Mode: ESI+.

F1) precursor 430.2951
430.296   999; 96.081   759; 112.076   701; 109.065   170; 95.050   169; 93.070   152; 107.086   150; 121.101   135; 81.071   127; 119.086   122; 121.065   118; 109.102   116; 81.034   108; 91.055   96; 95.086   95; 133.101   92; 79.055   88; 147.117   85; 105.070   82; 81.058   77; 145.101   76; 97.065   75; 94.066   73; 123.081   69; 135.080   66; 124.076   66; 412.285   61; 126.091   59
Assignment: Composition C26H40NO4+; not identified further. Confidence 1.00. It comes off at 492 s.
Fragment ions: m/z 79.055 C6H7+; m/z 81.034 C5H5O+; m/z 81.071 C6H9+; m/z 91.055 C7H7+; m/z 93.070 C7H9+; m/z 94.066 C6H8N+; m/z 95.050 C6H7O+; m/z 95.086 C7H11+; m/z 96.081 C6H10N+; m/z 97.065 C6H9O+; m/z 105.070 C8H9+; m/z 107.086 C8H11+; m/z 109.065 C7H9O+; m/z 109.102 C8H13+; m/z 112.076 C6H10NO+; m/z 119.086 C9H11+; m/z 121.065 C8H9O+; m/z 121.101 C9H13+; m/z 123.081 C8H11O+; m/z 124.076 C7H10NO+; m/z 126.091 C7H12NO+; m/z 135.080 C9H11O+; m/z 145.101 C11H13+; m/z 147.117 C11H15+; m/z 412.285 C26H38NO3+; m/z 430.296 precursor

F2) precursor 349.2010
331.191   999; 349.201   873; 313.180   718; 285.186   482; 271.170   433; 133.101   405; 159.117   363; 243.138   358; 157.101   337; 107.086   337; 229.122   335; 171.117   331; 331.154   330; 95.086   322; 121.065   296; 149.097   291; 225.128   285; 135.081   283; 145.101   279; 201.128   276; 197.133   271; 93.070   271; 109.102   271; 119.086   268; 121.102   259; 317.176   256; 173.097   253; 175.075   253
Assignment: C20H29O5+; most likely C20H28O5 as [M+H]+. No structure assigned. Confidence 0.88. It comes off at 502 s.
Fragment ions: m/z 93.070 C7H9+; m/z 95.086 C7H11+; m/z 107.086 C8H11+; m/z 109.102 C8H13+; m/z 119.086 C9H11+; m/z 121.065 C8H9O+; m/z 121.102 C9H13+; m/z 135.081 C9H11O+; m/z 145.101 C11H13+; m/z 149.097 C10H13O+; m/z 157.101 C12H13+; m/z 159.117 C12H15+; m/z 171.117 C13H15+; m/z 173.097 C12H13O+; m/z 175.075 C11H11O2+; m/z 197.133 C15H17+; m/z 201.128 C14H17O+; m/z 229.122 C15H17O2+; m/z 271.170 C18H23O2+; m/z 285.186 C19H25O2+; m/z 313.180 C20H25O3+; m/z 317.176 C19H25O4+; m/z 331.191 C20H27O4+; m/z 349.201 precursor

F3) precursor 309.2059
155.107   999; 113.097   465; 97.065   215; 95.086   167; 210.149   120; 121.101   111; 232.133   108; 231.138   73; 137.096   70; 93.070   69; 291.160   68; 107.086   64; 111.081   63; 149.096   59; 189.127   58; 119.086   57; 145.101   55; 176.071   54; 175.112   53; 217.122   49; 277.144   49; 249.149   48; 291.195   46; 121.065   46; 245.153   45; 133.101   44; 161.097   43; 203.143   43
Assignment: Composition C18H29O4+; not identified further. Confidence 1.00. It comes off at 473 s.
Fragment ions: m/z 93.070 C7H9+; m/z 95.086 C7H11+; m/z 97.065 C6H9O+; m/z 107.086 C8H11+; m/z 111.081 C7H11O+; m/z 113.097 C7H13O+; m/z 119.086 C9H11+; m/z 121.065 C8H9O+; m/z 121.101 C9H13+; m/z 137.096 C9H13O+; m/z 145.101 C11H13+; m/z 149.096 C10H13O+; m/z 155.107 C9H15O2+; m/z 161.097 C11H13O+; m/z 175.112 C12H15O+; m/z 189.127 C13H17O+; m/z 203.143 C14H19O+; m/z 231.138 C15H19O2+; m/z 249.149 C15H21O3+

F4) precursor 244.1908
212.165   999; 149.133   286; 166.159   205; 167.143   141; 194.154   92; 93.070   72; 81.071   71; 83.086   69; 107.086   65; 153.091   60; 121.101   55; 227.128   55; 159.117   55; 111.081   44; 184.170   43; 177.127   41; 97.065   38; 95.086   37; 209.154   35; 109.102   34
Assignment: C13H26NO3+; most likely C13H25NO3 as [M+H]+. No structure assigned. Likely class: Fatty Acyls. Confidence 1.00. It comes off at 499 s.
Fragment ions: m/z 81.071 C6H9+; m/z 83.086 C6H11+; m/z 93.070 C7H9+; m/z 107.086 C8H11+; m/z 111.081 C7H11O+; m/z 121.101 C9H13+; m/z 149.133 C11H17+; m/z 159.117 C12H15+; m/z 166.159 C11H20N+; m/z 167.143 C11H19O+; m/z 177.127 C12H17O+; m/z 184.170 C11H22NO+; m/z 194.154 C12H20NO+; m/z 212.165 C12H22NO2+

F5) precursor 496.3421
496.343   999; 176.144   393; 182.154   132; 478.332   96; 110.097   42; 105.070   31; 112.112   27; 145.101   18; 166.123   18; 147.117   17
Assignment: Composition C31H46NO4+; not identified further. Confidence 0.99. It comes off at 494 s.
Fragment ions: m/z 105.070 C8H9+; m/z 110.097 C7H12N+; m/z 112.112 C7H14N+; m/z 145.101 C11H13+; m/z 147.117 C11H15+; m/z 166.123 C10H16NO+; m/z 176.144 C12H18N+; m/z 182.154 C11H20NO+; m/z 478.332 C31H44NO3+; m/z 496.343 precursor

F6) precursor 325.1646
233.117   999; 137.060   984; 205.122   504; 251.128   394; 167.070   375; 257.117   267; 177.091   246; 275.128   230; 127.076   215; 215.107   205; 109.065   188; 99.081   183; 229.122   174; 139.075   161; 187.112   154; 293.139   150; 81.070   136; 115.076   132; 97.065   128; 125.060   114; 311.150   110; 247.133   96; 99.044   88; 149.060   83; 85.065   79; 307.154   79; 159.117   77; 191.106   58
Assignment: C17H25O6+; most likely C17H24O6 as [M+H]+. No structure assigned. Confidence 0.87. It comes off at 484 s.
Fragment ions: m/z 81.070 C6H9+; m/z 85.065 C5H9O+; m/z 97.065 C6H9O+; m/z 99.044 C5H7O2+; m/z 99.081 C6H11O+; m/z 109.065 C7H9O+; m/z 115.076 C6H11O2+; m/z 125.060 C7H9O2+; m/z 127.076 C7H11O2+; m/z 137.060 C8H9O2+; m/z 139.075 C8H11O2+; m/z 149.060 C9H9O2+; m/z 159.117 C12H15+; m/z 167.070 C9H11O3+; m/z 177.091 C11H13O2+; m/z 187.112 C13H15O+; m/z 191.106 C12H15O2+; m/z 205.122 C13H17O2+; m/z 215.107 C14H15O2+; m/z 229.122 C15H17O2+; m/z 233.117 C14H17O3+; m/z 251.128 C14H19O4+; m/z 257.117 C16H17O3+; m/z 275.128 C16H19O4+; m/z 293.139 C16H21O5+; m/z 307.154 C17H23O5+; m/z 311.150 C16H23O6+

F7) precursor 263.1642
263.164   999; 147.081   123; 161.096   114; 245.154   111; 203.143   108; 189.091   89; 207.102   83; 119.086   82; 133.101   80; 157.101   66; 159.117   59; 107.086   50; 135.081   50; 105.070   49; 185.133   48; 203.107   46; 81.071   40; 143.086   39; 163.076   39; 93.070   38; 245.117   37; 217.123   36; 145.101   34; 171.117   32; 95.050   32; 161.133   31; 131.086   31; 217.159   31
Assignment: Composition C16H23O3+; not identified further. Confidence 1.00. It comes off at 478 s.
Fragment ions: m/z 81.071 C6H9+; m/z 93.070 C7H9+; m/z 95.050 C6H7O+; m/z 105.070 C8H9+; m/z 107.086 C8H11+; m/z 119.086 C9H11+; m/z 131.086 C10H11+; m/z 135.081 C9H11O+; m/z 143.086 C11H11+; m/z 145.101 C11H13+; m/z 147.081 C10H11O+; m/z 157.101 C12H13+; m/z 159.117 C12H15+; m/z 161.096 C11H13O+; m/z 161.133 C12H17+; m/z 163.076 C10H11O2+; m/z 171.117 C13H15+; m/z 185.133 C14H17+; m/z 189.091 C12H13O2+; m/z 203.107 C13H15O2+; m/z 203.143 C14H19O+; m/z 207.102 C12H15O3+; m/z 217.123 C14H17O2+; m/z 217.159 C15H21O+; m/z 245.154 C16H21O2+; m/z 263.164 precursor

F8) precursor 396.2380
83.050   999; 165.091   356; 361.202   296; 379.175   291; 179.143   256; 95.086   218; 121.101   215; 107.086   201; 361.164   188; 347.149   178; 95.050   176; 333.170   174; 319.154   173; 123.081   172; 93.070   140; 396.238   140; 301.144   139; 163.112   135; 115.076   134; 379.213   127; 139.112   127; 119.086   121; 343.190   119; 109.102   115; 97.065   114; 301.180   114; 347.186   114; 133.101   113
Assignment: Composition C21H34NO6+; not identified further. Confidence 1.00. It comes off at 490 s.
Fragment ions: m/z 83.050 C5H7O+; m/z 93.070 C7H9+; m/z 95.050 C6H7O+; m/z 95.086 C7H11+; m/z 97.065 C6H9O+; m/z 107.086 C8H11+; m/z 109.102 C8H13+; m/z 115.076 C6H11O2+; m/z 119.086 C9H11+; m/z 121.101 C9H13+; m/z 123.081 C8H11O+; m/z 139.112 C9H15O+; m/z 163.112 C11H15O+; m/z 165.091 C10H13O2+; m/z 179.143 C12H19O+; m/z 301.144 C18H21O4+; m/z 301.180 C19H25O3+; m/z 319.154 C18H23O5+; m/z 333.170 C19H25O5+; m/z 343.190 C21H27O4+; m/z 347.186 C20H27O5+; m/z 361.202 C21H29O5+; m/z 379.213 C21H31O6+; m/z 396.238 precursor

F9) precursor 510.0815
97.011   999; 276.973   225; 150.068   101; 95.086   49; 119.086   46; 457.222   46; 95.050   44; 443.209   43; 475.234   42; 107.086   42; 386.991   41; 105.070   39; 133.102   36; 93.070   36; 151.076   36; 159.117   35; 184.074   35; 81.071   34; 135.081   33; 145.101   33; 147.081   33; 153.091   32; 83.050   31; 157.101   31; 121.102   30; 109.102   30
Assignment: Unknown. It comes off at 501 s.

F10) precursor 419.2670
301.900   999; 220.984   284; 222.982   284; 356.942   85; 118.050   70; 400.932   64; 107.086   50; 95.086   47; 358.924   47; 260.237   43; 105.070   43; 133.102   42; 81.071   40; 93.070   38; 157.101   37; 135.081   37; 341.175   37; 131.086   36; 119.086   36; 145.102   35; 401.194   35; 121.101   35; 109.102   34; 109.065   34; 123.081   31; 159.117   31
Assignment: Unassigned. It comes off at 506 s.

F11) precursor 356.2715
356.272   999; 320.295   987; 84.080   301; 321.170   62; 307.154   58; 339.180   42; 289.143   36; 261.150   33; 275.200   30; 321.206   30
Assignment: Unassigned. It comes off at 500 s.

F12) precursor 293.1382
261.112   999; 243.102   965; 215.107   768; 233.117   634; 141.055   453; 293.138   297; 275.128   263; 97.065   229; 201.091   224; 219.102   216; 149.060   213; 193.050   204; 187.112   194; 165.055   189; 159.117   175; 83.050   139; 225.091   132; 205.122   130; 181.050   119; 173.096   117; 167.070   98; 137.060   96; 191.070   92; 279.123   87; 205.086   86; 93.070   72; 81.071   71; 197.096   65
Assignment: Composition C16H21O5+; not identified further. Confidence 1.00. It comes off at 492 s.
Fragment ions: m/z 81.071 C6H9+; m/z 83.050 C5H7O+; m/z 93.070 C7H9+; m/z 97.065 C6H9O+; m/z 137.060 C8H9O2+; m/z 141.055 C7H9O3+; m/z 149.060 C9H9O2+; m/z 159.117 C12H15+; m/z 165.055 C9H9O3+; m/z 167.070 C9H11O3+; m/z 173.096 C12H13O+; m/z 181.050 C9H9O4+; m/z 187.112 C13H15O+; m/z 191.070 C11H11O3+; m/z 193.050 C10H9O4+; m/z 197.096 C14H13O+; m/z 201.091 C13H13O2+; m/z 205.086 C12H13O3+; m/z 205.122 C13H17O2+; m/z 215.107 C14H15O2+; m/z 219.102 C13H15O3+; m/z 225.091 C15H13O2+; m/z 233.117 C14H17O3+; m/z 243.102 C15H15O3+; m/z 261.112 C15H17O4+; m/z 275.128 C16H19O4+; m/z 279.123 C15H19O5+; m/z 293.138 precursor

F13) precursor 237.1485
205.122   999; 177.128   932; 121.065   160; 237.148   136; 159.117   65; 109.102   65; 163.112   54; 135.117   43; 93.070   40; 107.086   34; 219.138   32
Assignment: Composition C14H21O3+; not identified further. Confidence 1.00. It comes off at 488 s.
Fragment ions: m/z 93.070 C7H9+; m/z 109.102 C8H13+; m/z 121.065 C8H9O+; m/z 135.117 C10H15+; m/z 159.117 C12H15+; m/z 163.112 C11H15O+; m/z 177.128 C12H17O+; m/z 205.122 C13H17O2+; m/z 237.148 precursor

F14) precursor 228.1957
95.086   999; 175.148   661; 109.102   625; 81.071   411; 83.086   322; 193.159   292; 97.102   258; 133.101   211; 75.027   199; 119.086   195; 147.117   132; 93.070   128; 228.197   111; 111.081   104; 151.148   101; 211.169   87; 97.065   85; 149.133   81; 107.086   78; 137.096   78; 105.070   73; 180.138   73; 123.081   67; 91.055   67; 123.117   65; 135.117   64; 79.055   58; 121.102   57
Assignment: Composition C13H26NO2+; not identified further. Confidence 1.00. It comes off at 495 s.
Fragment ions: m/z 79.055 C6H7+; m/z 81.071 C6H9+; m/z 83.086 C6H11+; m/z 91.055 C7H7+; m/z 93.070 C7H9+; m/z 95.086 C7H11+; m/z 97.065 C6H9O+; m/z 97.102 C7H13+; m/z 105.070 C8H9+; m/z 107.086 C8H11+; m/z 109.102 C8H13+; m/z 111.081 C7H11O+; m/z 119.086 C9H11+; m/z 121.102 C9H13+; m/z 123.081 C8H11O+; m/z 123.117 C9H15+; m/z 135.117 C10H15+; m/z 147.117 C11H15+; m/z 149.133 C11H17+; m/z 151.148 C11H19+; m/z 175.148 C13H19+; m/z 180.138 C11H18NO+; m/z 193.159 C13H21O+; m/z 211.169 C13H23O2+; m/z 228.197 precursor

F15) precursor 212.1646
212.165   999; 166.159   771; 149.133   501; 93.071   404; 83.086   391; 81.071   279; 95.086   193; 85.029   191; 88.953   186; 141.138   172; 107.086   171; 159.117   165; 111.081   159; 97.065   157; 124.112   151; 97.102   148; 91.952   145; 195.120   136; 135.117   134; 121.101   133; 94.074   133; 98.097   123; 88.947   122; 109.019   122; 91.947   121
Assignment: Composition C12H22NO2+; not identified further. Confidence 0.99. It comes off at 500 s.
Fragment ions: m/z 81.071 C6H9+; m/z 83.086 C6H11+; m/z 85.029 C4H5O2+; m/z 93.071 C7H9+; m/z 95.086 C7H11+; m/z 97.065 C6H9O+; m/z 97.102 C7H13+; m/z 98.097 C6H12N+; m/z 107.086 C8H11+; m/z 111.081 C7H11O+; m/z 121.101 C9H13+; m/z 124.112 C8H14N+; m/z 135.117 C10H15+; m/z 149.133 C11H17+; m/z 159.117 C12H15+; m/z 166.159 C11H20N+; m/z 212.165 precursor

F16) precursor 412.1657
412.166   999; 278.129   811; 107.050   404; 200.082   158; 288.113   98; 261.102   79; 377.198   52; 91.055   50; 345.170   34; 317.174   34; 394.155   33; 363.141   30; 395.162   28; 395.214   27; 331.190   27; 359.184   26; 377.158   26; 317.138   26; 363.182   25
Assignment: C25H21N3O3, seen as [M+H]+; assigned to Coelenteramide, O=C(Cc1ccc(O)cc1)Nc1ncc(-c2ccc(O)cc2)nc1Cc1ccccc1. Confidence 0.98. It comes off at 478 s.
Ranked candidates for C25H21N3O3 [M+H]+: Coelenteramide, O=C(Cc1ccc(O)cc1)Nc1ncc(-c2ccc(O)cc2)nc1Cc1ccccc1 0.98; not listed 0.02
Fragment ions: m/z 91.055 C7H7+ benzyl/tropylium; m/z 107.050 C7H7O+ hydroxybenzyl; m/z 200.082 C11H10N3O+; m/z 278.129 C17H16N3O+; m/z 394.155 C25H20N3O2+; m/z 412.166 precursor

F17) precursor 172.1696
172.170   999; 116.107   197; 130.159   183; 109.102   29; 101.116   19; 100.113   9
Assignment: C10H22NO+; most likely C10H21NO as [M+H]+. No structure assigned. Confidence 0.98. It comes off at 505 s.
Ranked candidates for C10H21NO [M+H]+: N,N-Dibutylacetamide, CCCCN(CCCC)C(C)=O 0.17; not listed 0.83
Fragment ions: m/z 100.113 C6H14N+; m/z 109.102 C8H13+; m/z 116.107 C6H14NO+; m/z 130.159 C8H20N+; m/z 172.170 precursor

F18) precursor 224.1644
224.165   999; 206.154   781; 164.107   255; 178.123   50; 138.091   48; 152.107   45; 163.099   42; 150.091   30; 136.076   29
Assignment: C13H22NO2+; most likely C13H21NO2 as [M+H]+. No structure assigned. Confidence 0.85. It comes off at 493 s.
Fragment ions: m/z 138.091 C8H12NO+; m/z 152.107 C9H14NO+; m/z 164.107 C10H14NO+; m/z 178.123 C11H16NO+; m/z 206.154 C13H20NO+; m/z 224.165 precursor

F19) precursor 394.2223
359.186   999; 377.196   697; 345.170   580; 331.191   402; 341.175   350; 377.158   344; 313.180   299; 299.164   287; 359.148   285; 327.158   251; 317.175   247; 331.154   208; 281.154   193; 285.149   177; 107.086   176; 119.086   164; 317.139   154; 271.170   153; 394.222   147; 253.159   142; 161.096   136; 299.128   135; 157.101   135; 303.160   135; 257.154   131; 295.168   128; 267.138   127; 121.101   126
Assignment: C21H32NO6+; most likely C21H28O6 as [M+NH4]+. No structure assigned. Confidence 0.98. It comes off at 470 s.
Fragment ions: m/z 107.086 C8H11+; m/z 119.086 C9H11+; m/z 121.101 C9H13+; m/z 157.101 C12H13+; m/z 161.096 C11H13O+; m/z 253.159 C18H21O+; m/z 257.154 C17H21O2+; m/z 267.138 C18H19O2+; m/z 271.170 C18H23O2+; m/z 281.154 C19H21O2+; m/z 285.149 C18H21O3+; m/z 299.164 C19H23O3+; m/z 303.160 C18H23O4+; m/z 313.180 C20H25O3+; m/z 317.139 C18H21O5+; m/z 317.175 C19H25O4+; m/z 331.191 C20H27O4+; m/z 341.175 C21H25O4+; m/z 345.170 C20H25O5+; m/z 359.186 C21H27O5+; m/z 377.196 C21H29O6+; m/z 394.222 precursor

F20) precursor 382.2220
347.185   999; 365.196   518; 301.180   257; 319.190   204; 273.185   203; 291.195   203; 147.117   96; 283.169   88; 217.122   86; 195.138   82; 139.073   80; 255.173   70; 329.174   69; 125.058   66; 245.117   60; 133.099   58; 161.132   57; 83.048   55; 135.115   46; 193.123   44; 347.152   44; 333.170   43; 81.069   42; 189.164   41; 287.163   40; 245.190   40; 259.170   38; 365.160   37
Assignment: C20H32NO6+; most likely C20H28O6 as [M+NH4]+. No structure assigned. Confidence 1.00. It comes off at 482 s.
Fragment ions: m/z 147.117 C11H15+; m/z 161.132 C12H17+; m/z 189.164 C14H21+; m/z 193.123 C12H17O2+; m/z 195.138 C12H19O2+; m/z 217.122 C14H17O2+; m/z 333.170 C19H25O5+; m/z 347.185 C20H27O5+; m/z 365.196 C20H29O6+

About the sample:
Source given for the study: environmental samples
MS platform: Q Exactive
Setting: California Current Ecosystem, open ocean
Extract: solid-phase extraction, PPL cartridge
Material: seawater dissolved organic matter
Project: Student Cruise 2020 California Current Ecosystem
